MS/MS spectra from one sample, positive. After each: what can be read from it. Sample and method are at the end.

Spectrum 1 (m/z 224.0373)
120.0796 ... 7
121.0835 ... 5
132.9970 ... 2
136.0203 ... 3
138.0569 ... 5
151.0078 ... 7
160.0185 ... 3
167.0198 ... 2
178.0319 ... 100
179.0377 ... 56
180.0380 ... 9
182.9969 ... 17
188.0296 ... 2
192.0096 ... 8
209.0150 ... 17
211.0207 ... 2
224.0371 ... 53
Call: Likely formula C10H9NO3S ([M+H]+, ion C10H10NO3S+). (p = 0.95). It comes off at 3.3 min.
Fragment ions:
224.0371: C10H10NO3S+ precursor
192.0096: C9H6NO2S+
178.0319: C9H8NOS+
120.0796: C8H10N+

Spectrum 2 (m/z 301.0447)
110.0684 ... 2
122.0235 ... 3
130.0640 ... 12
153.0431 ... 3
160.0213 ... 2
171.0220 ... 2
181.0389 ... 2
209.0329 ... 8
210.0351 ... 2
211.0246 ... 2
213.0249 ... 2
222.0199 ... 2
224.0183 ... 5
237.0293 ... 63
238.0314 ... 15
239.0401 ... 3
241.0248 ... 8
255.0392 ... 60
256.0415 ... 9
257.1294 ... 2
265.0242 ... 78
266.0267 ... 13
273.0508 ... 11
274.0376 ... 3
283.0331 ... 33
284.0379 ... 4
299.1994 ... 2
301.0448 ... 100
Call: Likely formula C14H8N2O6 ([M+H]+, ion C14H9N2O6+). (p = 0.98). It comes off at 3.8 min.
Fragment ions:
301.0448: C14H9N2O6+ precursor
273.0508: C13H9N2O5+
255.0392: C13H7N2O4+
224.0183: C9H6NO6+
Ranked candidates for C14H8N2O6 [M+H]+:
Cinnabarinic acid, Nc1c(C(=O)O)c2nc3c(C(=O)O)cccc3oc-2cc1=O (0.30)
4,9-dihydroxyphenazine-1,6-dicarboxylic acid, O=C(O)c1ccc(O)c2nc3c(C(=O)O)ccc(O)c3nc12 (0.15)
O=C(O)c1c[nH]c2c3c(ccc2c1=O)C(=O)C(C(=O)O)C=N3 (0.09)
1,4-dihydroxyphenazine-2,3-dicarboxylic acid, O=C(O)c1c(C(=O)O)c(O)c2nc3ccccc3nc2c1O (0.07)
O=C(O)c1c[nH]c2c(ccc3[nH]cc(C(=O)O)c(=O)c32)c1=O (0.06)
other (0.33)

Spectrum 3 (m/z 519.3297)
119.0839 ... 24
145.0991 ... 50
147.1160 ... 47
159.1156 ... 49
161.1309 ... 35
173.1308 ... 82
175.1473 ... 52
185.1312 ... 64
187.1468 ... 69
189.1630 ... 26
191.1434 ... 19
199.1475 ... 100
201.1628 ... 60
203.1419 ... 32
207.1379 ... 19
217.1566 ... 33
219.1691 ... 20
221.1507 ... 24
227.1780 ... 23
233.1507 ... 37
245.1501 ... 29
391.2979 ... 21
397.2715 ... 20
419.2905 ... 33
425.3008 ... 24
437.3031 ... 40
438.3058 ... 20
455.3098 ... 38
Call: Likely formula C30H46O7 ([M+H]+, ion C30H47O7+). Class: Prenol lipids. (p = 0.98). It comes off at 4.6 min.
Fragment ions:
455.3098: C29H43O4+
437.3031: C29H41O3+
425.3008: C28H41O3+
419.2905: C29H39O2+
397.2715: C26H37O3+
391.2979: C28H39O+
245.1501: C16H21O2+
233.1507: C15H21O2+
227.1780: C17H23+
221.1507: C14H21O2+
217.1566: C15H21O+
207.1379: C13H19O2+
203.1419: C14H19O+
201.1628: C15H21+
199.1475: C15H19+
191.1434: C13H19O+
189.1630: C14H21+
187.1468: C14H19+
185.1312: C14H17+
175.1473: C13H19+
173.1308: C13H17+
161.1309: C12H17+
159.1156: C12H15+
147.1160: C11H15+
145.0991: C11H13+
119.0839: C9H11+

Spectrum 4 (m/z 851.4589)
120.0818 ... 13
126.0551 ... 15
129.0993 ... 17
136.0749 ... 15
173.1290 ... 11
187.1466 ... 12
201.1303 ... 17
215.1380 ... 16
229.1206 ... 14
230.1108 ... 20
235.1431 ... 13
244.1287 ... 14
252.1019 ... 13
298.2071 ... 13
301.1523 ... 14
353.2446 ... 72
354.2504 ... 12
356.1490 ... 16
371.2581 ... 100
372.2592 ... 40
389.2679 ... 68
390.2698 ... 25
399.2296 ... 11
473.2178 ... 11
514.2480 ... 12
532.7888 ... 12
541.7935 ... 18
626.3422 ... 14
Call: No confident match or formula. It comes off at 4.0 min.

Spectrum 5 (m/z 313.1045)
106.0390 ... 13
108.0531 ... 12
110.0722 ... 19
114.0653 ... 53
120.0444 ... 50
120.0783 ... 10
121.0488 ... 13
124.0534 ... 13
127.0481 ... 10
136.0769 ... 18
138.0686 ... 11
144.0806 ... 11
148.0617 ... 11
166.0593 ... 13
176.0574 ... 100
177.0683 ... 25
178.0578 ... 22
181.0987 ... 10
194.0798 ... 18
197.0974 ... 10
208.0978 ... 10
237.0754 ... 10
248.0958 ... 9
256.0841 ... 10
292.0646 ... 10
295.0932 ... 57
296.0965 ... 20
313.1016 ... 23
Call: [M+H]+ of C14H12N6O3: Pteroic acid, Nc1nc(O)c2nc(CNc3ccc(C(=O)O)cc3)cnc2n1. (p = 0.96). It comes off at 2.6 min.
Fragment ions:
313.1016: C14H13N6O3+ precursor
295.0932: C14H11N6O2+
256.0841: C12H10N5O2+
237.0754: C13H9N4O+
166.0593: C7H8N3O2+
148.0617: C6H6N5+
144.0806: C10H10N+
136.0769: C8H10NO+
120.0444: C7H6NO+
114.0653: C4H8N3O+
106.0390: C5H4N3+
Ranked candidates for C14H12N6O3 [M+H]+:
Pteroic acid, Nc1nc(O)c2nc(CNc3ccc(C(=O)O)cc3)cnc2n1 (0.96)
other (0.04)

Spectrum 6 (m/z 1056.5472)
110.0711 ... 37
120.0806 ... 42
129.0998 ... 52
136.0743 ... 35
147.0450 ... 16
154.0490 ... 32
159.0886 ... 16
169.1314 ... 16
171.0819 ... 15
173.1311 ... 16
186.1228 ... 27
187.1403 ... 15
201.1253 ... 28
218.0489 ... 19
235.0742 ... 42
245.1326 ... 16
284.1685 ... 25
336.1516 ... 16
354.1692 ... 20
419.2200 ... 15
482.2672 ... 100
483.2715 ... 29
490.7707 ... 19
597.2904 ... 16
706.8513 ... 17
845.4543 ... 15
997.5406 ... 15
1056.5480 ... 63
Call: Unassigned. It comes off at 4.4 min.

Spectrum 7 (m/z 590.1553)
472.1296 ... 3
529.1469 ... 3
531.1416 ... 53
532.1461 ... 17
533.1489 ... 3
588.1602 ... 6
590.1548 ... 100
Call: Not annotated. It comes off at 5.3 min.

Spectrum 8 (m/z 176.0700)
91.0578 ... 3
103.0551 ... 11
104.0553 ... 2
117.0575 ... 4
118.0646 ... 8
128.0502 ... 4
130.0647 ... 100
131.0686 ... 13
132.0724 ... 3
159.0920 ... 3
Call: Likely formula C10H9NO2 ([M+H]+, ion C10H10NO2+). (p = 0.98). It comes off at 2.8 min.
Fragment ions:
130.0647: C9H8N+
128.0502: C9H6N+
118.0646: C8H8N+
103.0551: C8H7+
Ranked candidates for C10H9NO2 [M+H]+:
Indole-3-acetic acid, O=C(O)Cc1c[nH]c2ccccc12 (0.37)
other (0.63)

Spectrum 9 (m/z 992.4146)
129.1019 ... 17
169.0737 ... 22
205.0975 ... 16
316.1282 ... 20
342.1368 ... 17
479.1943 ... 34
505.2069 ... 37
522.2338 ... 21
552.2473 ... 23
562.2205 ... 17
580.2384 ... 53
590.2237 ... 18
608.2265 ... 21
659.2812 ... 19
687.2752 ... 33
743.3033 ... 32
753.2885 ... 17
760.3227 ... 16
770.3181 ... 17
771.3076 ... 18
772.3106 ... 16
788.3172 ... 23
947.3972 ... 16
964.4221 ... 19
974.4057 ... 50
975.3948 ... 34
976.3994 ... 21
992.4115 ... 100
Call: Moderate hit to Legumenin, CC(C)C1NC(=O)C2NC(=O)C(Cc3ccc(O)cc3)NC(=O)C3CCCN3C(=O)C3CC(Oc4ccc(cc4)CC(NC1=O)C(=O)NC(C(C)O)C(=O)NC(C(=O)O)Cc1cn2c2ccccc12)C(=O)N3; C50H57N9O13 as [M+H]+. The formula is firmer than the structure. It comes off at 4.0 min.
Fragment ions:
992.4115: C50H58N9O13+ precursor
974.4057: C50H56N9O12+
947.3972: C49H55N8O12+
205.0975: C11H13N2O2+
169.0737: C11H9N2+

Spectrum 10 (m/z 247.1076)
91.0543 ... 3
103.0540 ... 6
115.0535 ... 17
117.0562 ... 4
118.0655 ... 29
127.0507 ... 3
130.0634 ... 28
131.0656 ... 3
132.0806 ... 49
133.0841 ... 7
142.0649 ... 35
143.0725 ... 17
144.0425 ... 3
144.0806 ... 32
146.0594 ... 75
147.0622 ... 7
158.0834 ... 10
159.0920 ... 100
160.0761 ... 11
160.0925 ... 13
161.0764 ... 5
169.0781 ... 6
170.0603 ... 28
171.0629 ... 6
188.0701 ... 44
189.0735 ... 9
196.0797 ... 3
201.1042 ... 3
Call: C13H14N2O3, seen as [M+H]+. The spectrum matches N-Acetyltryptophan, CC(=O)NC(Cc1c[nH]c2ccccc12)C(=O)O (MSI level 2). It comes off at 3.1 min.
Fragment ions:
188.0701: C11H10NO2+ from *C(Cc1c[nH]c2ccccc12)C(=O)O
170.0603: C11H8NO+
160.0761: C10H10NO+
159.0920: C10H11N2+ tryptophan immonium
146.0594: C9H8NO+
144.0806: C10H10N+
144.0425: C9H6NO+
142.0649: C10H8N+
132.0806: C9H10N+ from *Cc1c[nH]c2ccccc12
130.0634: C9H8N+ indolylmethyl (quinolinium)
118.0655: C8H8N+ from *c1c[nH]c2ccccc12
115.0535: C9H7+
103.0540: C8H7+

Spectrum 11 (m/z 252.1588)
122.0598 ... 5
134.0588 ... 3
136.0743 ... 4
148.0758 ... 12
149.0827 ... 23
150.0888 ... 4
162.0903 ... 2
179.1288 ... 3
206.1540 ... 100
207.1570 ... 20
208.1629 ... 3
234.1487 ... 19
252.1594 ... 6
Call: Likely formula C14H21NO3 ([M+H]+, ion C14H22NO3+). (p = 0.96). It comes off at 3.3 min.
Fragment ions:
252.1594: C14H22NO3+ precursor
234.1487: C14H20NO2+
206.1540: C13H20NO+
148.0758: C9H10NO+
122.0598: C7H8NO+

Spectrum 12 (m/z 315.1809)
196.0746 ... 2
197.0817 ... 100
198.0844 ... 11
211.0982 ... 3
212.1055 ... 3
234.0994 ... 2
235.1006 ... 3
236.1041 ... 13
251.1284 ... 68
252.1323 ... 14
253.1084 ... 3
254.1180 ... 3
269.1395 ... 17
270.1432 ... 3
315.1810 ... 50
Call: Putatively Resiquimod (C17H22N4O2, [M+H]+): CCOCc1nc2c(N)nc3ccccc3c2n1CC(C)(C)O Isomers are not excluded. It comes off at 3.3 min.
Fragment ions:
315.1810: C17H23N4O2+ precursor
269.1395: C15H17N4O+
254.1180: C16H16NO2+
253.1084: C14H13N4O+
251.1284: C15H15N4+
236.1041: C16H14NO+
234.0994: C15H12N3+
212.1055: C14H14NO+
197.0817: C11H9N4+
196.0746: C13H10NO+

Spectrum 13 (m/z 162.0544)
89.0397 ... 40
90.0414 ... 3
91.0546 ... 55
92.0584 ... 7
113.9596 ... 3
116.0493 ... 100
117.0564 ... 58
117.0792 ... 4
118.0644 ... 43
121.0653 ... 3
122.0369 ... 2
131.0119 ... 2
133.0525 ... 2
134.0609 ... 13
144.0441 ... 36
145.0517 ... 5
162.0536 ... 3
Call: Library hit: Indole-3-carboxylic acid; C9H7NO2; [M+H]+; O=C(O)c1c[nH]c2ccccc12. It comes off at 3.1 min.
Fragment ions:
162.0536: C9H8NO2+ precursor
144.0441: C9H6NO+
118.0644: C8H8N+
116.0493: C8H6N+
91.0546: C7H7+
89.0397: C7H5+

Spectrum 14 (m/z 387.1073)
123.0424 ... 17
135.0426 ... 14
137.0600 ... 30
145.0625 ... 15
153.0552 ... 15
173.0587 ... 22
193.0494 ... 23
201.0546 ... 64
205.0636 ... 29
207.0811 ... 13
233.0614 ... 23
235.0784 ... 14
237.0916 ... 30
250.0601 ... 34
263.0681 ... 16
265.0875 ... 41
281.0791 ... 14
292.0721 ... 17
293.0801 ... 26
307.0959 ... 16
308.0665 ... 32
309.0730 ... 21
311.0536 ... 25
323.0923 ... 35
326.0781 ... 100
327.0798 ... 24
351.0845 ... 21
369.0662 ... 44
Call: Likely formula C20H18O8 ([M+H]+, ion C20H19O8+). (p = 0.97). It comes off at 4.1 min.
Fragment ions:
351.0845: C20H15O6+
323.0923: C19H15O5+
311.0536: C17H11O6+
309.0730: C18H13O5+
307.0959: C19H15O4+
293.0801: C18H13O4+
281.0791: C17H13O4+
263.0681: C17H11O3+
237.0916: C16H13O2+
233.0614: C16H9O2+
207.0811: C15H11O+
205.0636: C15H9O+
201.0546: C12H9O3+
193.0494: C10H9O4+
173.0587: C11H9O2+
153.0552: C8H9O3+
145.0625: C10H9O+
137.0600: C8H9O2+
135.0426: C8H7O2+
123.0424: C7H7O2+
Ranked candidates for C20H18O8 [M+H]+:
DCA-CC, COc1cc(C2Oc3c(OC)cc(C=CC(=O)O)cc3C2C(=O)O)ccc1O (0.30)
COc1cc(C=C(C(=O)O)C(=Cc2ccc(O)c(OC)c2)C(=O)O)ccc1O (0.10)
8,5'-Diferulic acid, COc1cc(C=C(C(=O)O)c2cc(C=CC(=O)O)cc(OC)c2O)ccc1O (0.08)
COc1cc(C=C(C(=O)O)c2c(C=CC(=O)O)ccc(OC)c2O)ccc1O (0.07)
3,4-bis(4-hydroxy-3-methoxyphenyl)hexa-2,4-dienedioic acid, COc1cc(C(=CC(=O)O)C(=CC(=O)O)c2ccc(O)c(OC)c2)ccc1O (0.03)
other (0.42)

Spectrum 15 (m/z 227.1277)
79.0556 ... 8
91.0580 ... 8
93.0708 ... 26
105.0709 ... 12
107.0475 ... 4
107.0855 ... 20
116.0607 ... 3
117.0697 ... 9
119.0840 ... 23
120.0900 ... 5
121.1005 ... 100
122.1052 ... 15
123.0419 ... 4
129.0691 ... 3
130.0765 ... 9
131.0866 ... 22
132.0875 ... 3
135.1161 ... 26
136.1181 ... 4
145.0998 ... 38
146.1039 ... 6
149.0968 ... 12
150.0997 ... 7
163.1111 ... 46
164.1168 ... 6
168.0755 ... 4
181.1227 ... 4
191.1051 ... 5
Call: Likely formula C12H18O4 ([M+H]+, ion C12H19O4+). (p = 0.92). It comes off at 2.9 min.
Fragment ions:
191.1051: C12H15O2+
163.1111: C11H15O+
149.0968: C10H13O+
145.0998: C11H13+
135.1161: C10H15+
131.0866: C10H11+
121.1005: C9H13+
119.0840: C9H11+
117.0697: C9H9+
107.0855: C8H11+
105.0709: C8H9+
93.0708: C7H9+
79.0556: C6H7+
Ranked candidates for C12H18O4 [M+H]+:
12-hydroxyjasmonic acid, O=C(O)CC1CCC(=O)C1CC=CCCO (0.16)
5-[4-(5-oxooxolan-2-yl)butyl]oxolan-2-one, O=C1CCC(CCCCC2CCC(=O)O2)O1 (0.10)
3-(2-oxo-1-oxaspiro[4.5]decan-4-yl)propanoic acid, O=C(O)CCC1CC(=O)OC12CCCCC2 (0.03)
other (0.71)

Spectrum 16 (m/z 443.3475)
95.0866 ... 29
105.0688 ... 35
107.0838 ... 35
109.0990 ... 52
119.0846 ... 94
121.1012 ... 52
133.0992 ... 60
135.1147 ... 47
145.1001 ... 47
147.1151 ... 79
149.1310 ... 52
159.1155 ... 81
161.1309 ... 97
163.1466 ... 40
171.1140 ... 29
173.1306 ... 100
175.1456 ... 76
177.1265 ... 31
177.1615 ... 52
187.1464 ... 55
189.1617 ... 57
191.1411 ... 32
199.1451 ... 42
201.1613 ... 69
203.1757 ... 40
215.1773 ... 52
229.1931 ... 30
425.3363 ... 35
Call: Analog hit: Soyaspongenol C | CC1(C)C=CC2(C)CCC3(C)C(=CCC4C5(C)CCC(O)C(C)(CO)C5CCC43C)C2C1 | [M+H]+ | delta +1.9793 | +O -CH2. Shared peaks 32, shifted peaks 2. Formula C29H46O3, [M+H]+. The scaffold is a hypothesis. It comes off at 5.2 min.
Fragment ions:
425.3363: C29H45O2+
229.1931: C17H25+
215.1773: C16H23+
201.1613: C15H21+
199.1451: C15H19+
191.1411: C13H19O+
189.1617: C14H21+
187.1464: C14H19+
177.1615: C13H21+
177.1265: C12H17O+
175.1456: C13H19+
173.1306: C13H17+
163.1466: C12H19+
161.1309: C12H17+
159.1155: C12H15+
149.1310: C11H17+
147.1151: C11H15+
145.1001: C11H13+
135.1147: C10H15+
133.0992: C10H13+
121.1012: C9H13+
119.0846: C9H11+
109.0990: C8H13+
107.0838: C8H11+
105.0688: C8H9+
95.0866: C7H11+

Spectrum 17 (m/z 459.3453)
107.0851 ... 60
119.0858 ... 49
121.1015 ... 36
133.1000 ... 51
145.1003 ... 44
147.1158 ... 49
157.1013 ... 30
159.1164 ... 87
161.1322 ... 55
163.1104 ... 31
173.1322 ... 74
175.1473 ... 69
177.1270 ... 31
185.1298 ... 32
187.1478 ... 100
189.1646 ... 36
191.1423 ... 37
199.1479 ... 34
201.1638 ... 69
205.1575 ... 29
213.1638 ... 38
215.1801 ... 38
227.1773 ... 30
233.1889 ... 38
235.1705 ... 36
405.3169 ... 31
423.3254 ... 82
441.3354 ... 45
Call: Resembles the [M+H]+ spectrum of a known compound (CC1CCC2(C(=O)O)CCC3(C)C(=CCC4C5(C)C(O)C(O)C(O)C(C)(C)C5CCC43C)C2C1(C)O, m/z 505.3524); the precursor differs by -CH2O2. 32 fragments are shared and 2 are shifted. So [M+H]+ of C29H46O4. The scaffold is a hypothesis. It comes off at 4.2 min.
Fragment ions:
441.3354: C29H45O3+
423.3254: C29H43O2+
405.3169: C29H41O+
213.1638: C16H21+
205.1575: C14H21O+
201.1638: C15H21+
199.1479: C15H19+
191.1423: C13H19O+
189.1646: C14H21+
187.1478: C14H19+
185.1298: C14H17+
175.1473: C13H19+
173.1322: C13H17+
161.1322: C12H17+
159.1164: C12H15+
157.1013: C12H13+
147.1158: C11H15+
145.1003: C11H13+
133.1000: C10H13+
121.1015: C9H13+
119.0858: C9H11+
107.0851: C8H11+

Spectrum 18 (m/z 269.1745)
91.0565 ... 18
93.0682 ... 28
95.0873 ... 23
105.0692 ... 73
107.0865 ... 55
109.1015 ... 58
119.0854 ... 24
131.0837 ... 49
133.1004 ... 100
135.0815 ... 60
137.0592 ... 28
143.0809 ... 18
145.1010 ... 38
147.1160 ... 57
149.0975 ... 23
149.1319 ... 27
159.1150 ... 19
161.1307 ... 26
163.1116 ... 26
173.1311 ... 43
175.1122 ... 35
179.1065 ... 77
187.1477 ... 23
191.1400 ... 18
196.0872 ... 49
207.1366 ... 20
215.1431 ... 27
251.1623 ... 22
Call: Ion formula C15H25O4+; adduct and structure open. (p = 1.00). It comes off at 2.5 min.
Fragment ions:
251.1623: C15H23O3+
215.1431: C15H19O+
207.1366: C13H19O2+
191.1400: C13H19O+
187.1477: C14H19+
179.1065: C11H15O2+
175.1122: C12H15O+
173.1311: C13H17+
163.1116: C11H15O+
161.1307: C12H17+
159.1150: C12H15+
149.1319: C11H17+
147.1160: C11H15+
145.1010: C11H13+
137.0592: C8H9O2+
135.0815: C9H11O+
133.1004: C10H13+
131.0837: C10H11+
119.0854: C9H11+
109.1015: C8H13+
107.0865: C8H11+
105.0692: C8H9+
93.0682: C7H9+
Ranked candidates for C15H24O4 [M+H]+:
Deoxydihydro-artemisinin, CC1CCC2C(C)C(O)OC3OC4(C)CCC1C32O4 (0.06)
CC1CCC2C(C)COC3OC4(C)CCC1C32OO4 (0.04)
other (0.90)

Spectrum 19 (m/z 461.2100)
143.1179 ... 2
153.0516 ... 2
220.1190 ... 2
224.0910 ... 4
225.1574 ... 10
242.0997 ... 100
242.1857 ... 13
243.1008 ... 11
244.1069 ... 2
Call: Ion formula C18H34N2NaO10+; adduct and structure open. (p = 0.97). It comes off at 0.6 min.
Fragment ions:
242.1857: C15H25NNa+

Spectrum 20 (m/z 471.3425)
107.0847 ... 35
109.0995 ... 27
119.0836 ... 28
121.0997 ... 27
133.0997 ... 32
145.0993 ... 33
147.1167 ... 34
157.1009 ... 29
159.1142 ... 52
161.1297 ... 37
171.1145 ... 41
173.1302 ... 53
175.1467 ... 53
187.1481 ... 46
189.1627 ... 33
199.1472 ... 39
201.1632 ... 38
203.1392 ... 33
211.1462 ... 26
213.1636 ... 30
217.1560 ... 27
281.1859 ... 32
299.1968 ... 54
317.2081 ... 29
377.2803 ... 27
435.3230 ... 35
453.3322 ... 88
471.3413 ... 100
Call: Ion formula C30H47O4+; adduct and structure open. (p = 1.00). It comes off at 4.9 min.
Fragment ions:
471.3413: C30H47O4+ precursor
453.3322: C30H45O3+
435.3230: C30H43O2+
377.2803: C27H37O+
317.2081: C20H29O3+
299.1968: C20H27O2+
281.1859: C20H25O+
217.1560: C15H21O+
213.1636: C16H21+
211.1462: C16H19+
201.1632: C15H21+
199.1472: C15H19+
189.1627: C14H21+
187.1481: C14H19+
175.1467: C13H19+
173.1302: C13H17+
171.1145: C13H15+
157.1009: C12H13+
147.1167: C11H15+
145.0993: C11H13+
133.0997: C10H13+
121.0997: C9H13+
119.0836: C9H11+
109.0995: C8H13+
107.0847: C8H11+

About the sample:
Sample origin: Mus musculus
Mass spectrometer: impact
Study design: Mouse caecum tissue extracts were profiled by untargeted LC-MS/MS to study metabolites linked to intestinal FXR agonism and colon cancer. Runs include healthy caecum samples, colorectal cancer samples, solvent blanks, wash runs and standard mixes.
Run details: extract: methanol-water (1:1); material: caecum tissue; health: healthy; method: C18 RP-UHPLC, Bruker Maxis Impact, positive ESI
Study: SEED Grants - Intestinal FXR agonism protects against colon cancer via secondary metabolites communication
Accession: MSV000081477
